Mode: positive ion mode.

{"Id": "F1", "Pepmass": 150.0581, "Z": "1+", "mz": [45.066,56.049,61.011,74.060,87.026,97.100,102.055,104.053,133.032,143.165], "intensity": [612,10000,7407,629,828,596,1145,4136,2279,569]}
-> Putatively Methionine (C5H11NO2S, [M+H]+): CSCCC(N)C(=O)O. Class: Organic acids and derivatives > Carboxylic acids and derivatives. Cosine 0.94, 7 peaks. Elutes at 1191 s. Energy setting: 50.
Assigned peaks: m/z 56.049 C3H6N+ (C2H6O2S lost); m/z 61.011 C2H5S+ (C3H7NO2 lost); m/z 74.060 C3H8NO+ (C2H4OS lost); m/z 87.026 C4H7S+ (CH5NO2 lost); m/z 102.055 C4H8NO2+ (CH4S lost); m/z 104.053 C4H10NS+ (CH2O2 lost); m/z 133.032 C5H9O2S+ (NH3 lost)

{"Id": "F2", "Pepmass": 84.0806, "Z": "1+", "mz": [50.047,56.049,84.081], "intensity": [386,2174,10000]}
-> Composition C5H10N+; not identified further. Estimated probability 1.00. Elutes at 1191 s. Energy setting: 50.
Assigned peaks: m/z 56.049 C3H6N+ (C2H4 lost); m/z 84.081 C5H10N+ precursor

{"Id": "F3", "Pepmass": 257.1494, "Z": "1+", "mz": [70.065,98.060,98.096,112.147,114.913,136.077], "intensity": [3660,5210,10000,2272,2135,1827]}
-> Composition C12H21N2O4+; not identified further. Estimated probability 0.90. Elutes at 1188 s. Energy setting: 50.
Assigned peaks: m/z 70.065 C4H8N+; m/z 98.060 C5H8NO+; m/z 98.096 C6H12N+

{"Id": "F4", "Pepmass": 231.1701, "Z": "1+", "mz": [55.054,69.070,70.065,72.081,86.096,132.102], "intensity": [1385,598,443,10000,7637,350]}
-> Neutral formula C11H22N2O3 ([M+H]+); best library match ValylIsoleucine, SMILES CCC(C)C(NC(=O)C(N)C(C)C)C(=O)O. Isomers are not excluded. Belongs to Organic acids and derivatives / Carboxylic acids and derivatives. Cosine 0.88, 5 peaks. Elutes at 1189 s. Energy setting: 50.
Assigned peaks: m/z 55.054 C4H7+; m/z 70.065 C4H8N+; m/z 72.081 C4H10N+; m/z 86.096 C5H12N+; m/z 132.102 C6H14NO2+ (C5H9NO lost)

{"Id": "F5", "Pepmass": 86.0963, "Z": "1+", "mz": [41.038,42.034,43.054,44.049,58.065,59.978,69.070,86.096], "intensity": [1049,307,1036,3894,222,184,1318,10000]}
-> Composition C5H12N+; not identified further. Estimated probability 1.00. Elutes at 1190 s. Energy setting: 50.
Assigned peaks: m/z 41.038 C3H5+ (C2H7N lost); m/z 42.034 C2H4N+ (C3H8 lost); m/z 43.054 C3H7+ (C2H5N lost); m/z 44.049 C2H6N+ (C3H6 lost); m/z 58.065 C3H8N+ (C2H4 lost); m/z 69.070 C5H9+ (NH3 lost); m/z 86.096 C5H12N+ precursor

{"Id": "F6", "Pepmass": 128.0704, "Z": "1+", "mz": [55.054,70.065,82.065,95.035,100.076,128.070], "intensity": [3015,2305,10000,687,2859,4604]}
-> Composition C6H10NO2+; not identified further. Estimated probability 1.00. Elutes at 1190 s. Energy setting: 50.
Assigned peaks: m/z 55.054 C4H7+ (C2H3NO2 lost); m/z 70.065 C4H8N+ (C2H2O2 lost); m/z 82.065 C5H8N+ (CH2O2 lost); m/z 100.076 C5H10NO+ (CO lost); m/z 128.070 C6H10NO2+ precursor
Structure candidates, most likely first: O=C(O)C1=NCCCC1 as [M+H]+ 31%; Isoguvacine, O=C(O)C1=CCNCC1 as [M+H]+ 7%; O=C(O)C1CCC(O)CN1 as [M+H-H2O]+ 4%; 4-Methylene-proline, C=C1CNC(C(=O)O)C1 as [M+H]+ 4%; something else 54%

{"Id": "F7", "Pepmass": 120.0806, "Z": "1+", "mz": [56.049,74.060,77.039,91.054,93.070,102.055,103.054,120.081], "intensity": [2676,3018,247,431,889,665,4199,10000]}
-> Composition C8H10N+; not identified further. May be an in-source fragment. Estimated probability 1.00. Elutes at 1189 s. Energy setting: 50.
Assigned peaks: m/z 56.049 C3H6N+ (C5H4 lost); m/z 77.039 C6H5+ (C2H5N lost); m/z 91.054 C7H7+ (CH3N lost); m/z 93.070 C7H9+ (HCN lost); m/z 103.054 C8H7+ (NH3 lost); m/z 120.081 C8H10N+ precursor

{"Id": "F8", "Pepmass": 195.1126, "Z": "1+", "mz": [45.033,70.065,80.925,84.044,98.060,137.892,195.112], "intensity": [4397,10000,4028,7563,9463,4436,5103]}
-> Composition C10H15N2O2+; not identified further. Estimated probability 0.97. Elutes at 1187 s. Energy setting: 50.
Assigned peaks: m/z 45.033 C2H5O+; m/z 70.065 C4H8N+; m/z 84.044 C4H6NO+; m/z 98.060 C5H8NO+ (C5H7NO lost); m/z 195.112 C10H15N2O2+ precursor

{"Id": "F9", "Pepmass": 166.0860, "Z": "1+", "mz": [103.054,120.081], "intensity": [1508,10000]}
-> [M+H]+, C9H11NO2, O=C(O)C(N)Cc1ccccc1, Phenylalanine [level 2]. Class: Organic acids and derivatives > Carboxylic acids and derivatives. Elutes at 1188 s. Energy setting: 50.
Assigned peaks: m/z 103.054 C8H7+ (CH5NO2 lost); m/z 120.081 C8H10N+ (CH2O2 lost)

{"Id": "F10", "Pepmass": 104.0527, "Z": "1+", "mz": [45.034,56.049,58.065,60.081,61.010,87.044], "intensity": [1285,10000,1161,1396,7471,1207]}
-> Composition C4H10NS+; not identified further. May be an in-source fragment. Estimated probability 1.00. Elutes at 1192 s. Energy setting: 50.
Assigned peaks: m/z 56.049 C3H6N+ (CH4S lost); m/z 58.065 C3H8N+ (CH2S lost); m/z 60.081 C3H10N+ (CS lost); m/z 61.010 C2H5S+ (C2H5N lost)

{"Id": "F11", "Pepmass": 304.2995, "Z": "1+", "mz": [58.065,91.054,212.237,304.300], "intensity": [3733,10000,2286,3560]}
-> Composition C21H38N+; not identified further. Likely class: Benzene and substituted derivatives. Estimated probability 1.00. Elutes at 1189 s. Energy setting: 50.
Assigned peaks: m/z 58.065 C3H8N+; m/z 91.054 C7H7+; m/z 212.237 C14H30N+ (C7H8 lost); m/z 304.300 C21H38N+ precursor

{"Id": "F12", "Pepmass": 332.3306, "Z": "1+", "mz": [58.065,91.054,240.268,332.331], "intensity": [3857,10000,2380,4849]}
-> [M]+ of C23H42N: Benzyl-dimethyl-tetradecylammonium, CCCCCCCCCCCCCC[N+](C)(C)Cc1ccccc1, or an isomer much like it. Likely class: Benzene and substituted derivatives. Estimated probability 0.97. Elutes at 1191 s. Energy setting: 50.
Assigned peaks: m/z 58.065 C3H8N+; m/z 91.054 C7H7+; m/z 240.268 C16H34N+ (C7H8 lost); m/z 332.331 C23H42N+ precursor
Structure candidates for C23H42N [M]+, most likely first: Benzyl-dimethyl-tetradecylammonium, CCCCCCCCCCCCCC[N+](C)(C)Cc1ccccc1 97%; something else 3%

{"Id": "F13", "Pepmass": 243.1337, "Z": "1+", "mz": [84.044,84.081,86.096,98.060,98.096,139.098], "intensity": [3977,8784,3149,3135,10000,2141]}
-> Composition C11H19N2O4+; not identified further. Estimated probability 0.99. Elutes at 1190 s. Energy setting: 50.
Assigned peaks: m/z 84.044 C4H6NO+; m/z 84.081 C5H10N+; m/z 86.096 C5H12N+; m/z 98.060 C5H8NO+; m/z 98.096 C6H12N+

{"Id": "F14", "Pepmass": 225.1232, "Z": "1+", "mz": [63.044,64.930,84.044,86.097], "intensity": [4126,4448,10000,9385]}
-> Composition C11H17N2O3+; not identified further. Estimated probability 0.95. Elutes at 1187 s. Energy setting: 50.
Assigned peaks: m/z 63.044 C2H7O2+; m/z 84.044 C4H6NO+; m/z 86.097 C5H12N+
Structure candidates for C11H18N2O4 [M+H-H2O]+, most likely first: Pyroglutamylleucine, CC(C)CC(NC(=O)C1CCC(=O)N1)C(=O)O 15%; something else 85%

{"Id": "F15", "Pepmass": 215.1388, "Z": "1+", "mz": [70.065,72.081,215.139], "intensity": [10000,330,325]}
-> C10H19N2O3+; most likely C10H18N2O3 as [M+H]+. No structure assigned. Likely class: Carboxylic acids and derivatives. Estimated probability 0.99. Elutes at 1190 s. Energy setting: 50.
Assigned peaks: m/z 70.065 C4H8N+; m/z 215.139 C10H19N2O3+ precursor
Structure candidates for C10H18N2O3 [M+H]+, most likely first: H-Pro-Val-OH, CC(C)C(NC(=O)C1CCCN1)C(=O)O 41%; something else 59%

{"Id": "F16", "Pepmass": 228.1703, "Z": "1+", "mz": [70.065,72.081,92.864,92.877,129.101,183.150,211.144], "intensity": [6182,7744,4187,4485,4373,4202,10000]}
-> Composition C11H22N3O2+; not identified further. Estimated probability 0.94. Elutes at 1192 s. Energy setting: 50.
Assigned peaks: m/z 70.065 C4H8N+; m/z 72.081 C4H10N+; m/z 129.101 C6H13N2O+ (C5H9NO lost); m/z 183.150 C10H19N2O+ (CH3NO lost); m/z 211.144 C11H19N2O2+ (NH3 lost)

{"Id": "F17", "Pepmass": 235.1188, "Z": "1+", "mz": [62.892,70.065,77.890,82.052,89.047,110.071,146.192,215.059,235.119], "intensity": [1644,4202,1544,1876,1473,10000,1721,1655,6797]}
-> Best structure, with high confidence: Cyclo(his-pro), O=C1C(Cc2cnc[nH]2)N=C(O)C2CCCN12 (C11H14N4O2, [M+H]+). Likely class: Carboxylic acids and derivatives. Estimated probability 0.93. Elutes at 1188 s. Energy setting: 50.
Assigned peaks: m/z 70.065 C4H8N+ pyrrolinium (proline/pyrrolidine immonium); m/z 110.071 C5H8N3+ histidine immonium; m/z 235.119 C11H15N4O2+ precursor
Structure candidates for C11H14N4O2 [M+H]+, most likely first: Cyclo(his-pro), O=C1C(Cc2cnc[nH]2)N=C(O)C2CCCN12 93%; something else 7%

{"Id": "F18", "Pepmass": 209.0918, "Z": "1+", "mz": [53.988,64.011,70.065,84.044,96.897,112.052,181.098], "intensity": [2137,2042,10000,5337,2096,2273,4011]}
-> Composition C10H13N2O3+; not identified further. Likely class: Carboxylic acids and derivatives. Estimated probability 1.00. Elutes at 1192 s. Energy setting: 50.
Assigned peaks: m/z 70.065 C4H8N+; m/z 84.044 C4H6NO+; m/z 181.098 C9H13N2O2+ (CO lost)
Structure candidates, most likely first: 1,7-diazatricyclo[7.3.0.03,7]dodecane-2,6,8-trione, O=C1C2CCC(=O)N2C(=O)C2CCCN12 as [M+H]+ 21%; Cyclo(Pro-Glu), O=C(O)CCC1NC(=O)C2CCCN2C1=O as [M+H-H2O]+ 10%; PyroGlu-Pro, O=C1CCC(C(=O)N2CCCC2C(=O)O)N1 as [M+H-H2O]+ 6%; something else 63%

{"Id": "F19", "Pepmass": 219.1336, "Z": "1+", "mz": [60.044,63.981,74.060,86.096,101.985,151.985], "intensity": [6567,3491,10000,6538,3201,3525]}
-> C9H19N2O4+; most likely C9H18N2O4 as [M+H]+. No structure assigned. Likely class: Carboxylic acids and derivatives. Estimated probability 0.96. Elutes at 1192 s. Energy setting: 50.
Assigned peaks: m/z 60.044 C2H6NO+; m/z 74.060 C3H8NO+; m/z 86.096 C5H12N+

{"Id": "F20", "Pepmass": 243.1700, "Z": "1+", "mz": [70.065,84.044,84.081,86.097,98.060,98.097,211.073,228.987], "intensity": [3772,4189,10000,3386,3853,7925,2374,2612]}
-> Composition C12H23N2O3+; not identified further. Estimated probability 0.96. Elutes at 1192 s. Energy setting: 50.
Assigned peaks: m/z 70.065 C4H8N+; m/z 84.044 C4H6NO+; m/z 84.081 C5H10N+; m/z 86.097 C5H12N+; m/z 98.060 C5H8NO+; m/z 98.097 C6H12N+

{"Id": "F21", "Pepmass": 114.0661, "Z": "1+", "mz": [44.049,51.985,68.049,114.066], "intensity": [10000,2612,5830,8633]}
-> C4H8N3O+; most likely C4H7N3O as [M+H]+. No structure assigned. Estimated probability 0.92. Elutes at 1189 s. Energy setting: 50.
Assigned peaks: m/z 44.049 C2H6N+ (C2H2N2O lost); m/z 114.066 C4H8N3O+ precursor
Structure candidates for C4H7N3O [M+H]+, most likely first: Creatinine, CN1CC(=O)NC1=N 34%; something else 66%

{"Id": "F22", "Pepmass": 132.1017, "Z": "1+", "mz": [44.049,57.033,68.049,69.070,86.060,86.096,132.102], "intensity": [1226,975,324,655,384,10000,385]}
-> C6H13NO2, [M+H]+: Leucine or an isomer (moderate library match). CC(C)CC(N)C(=O)O The spectrum does not separate it from Norleucine (CCCCC(N)C(=O)O). (Carboxylic acids and derivatives). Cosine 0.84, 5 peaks. Elutes at 1189 s. Energy setting: 50.
Assigned peaks: m/z 44.049 C2H6N+ (C4H8O2 lost); m/z 69.070 C5H9+ (CH5NO2 lost); m/z 86.096 C5H12N+ (CH2O2 lost); m/z 132.102 C6H14NO2+ precursor

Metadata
Acquired on: Thermo Orbitrap Exploris 240
Run type: pooled QC
Sample: material: Bacterial cells
Study: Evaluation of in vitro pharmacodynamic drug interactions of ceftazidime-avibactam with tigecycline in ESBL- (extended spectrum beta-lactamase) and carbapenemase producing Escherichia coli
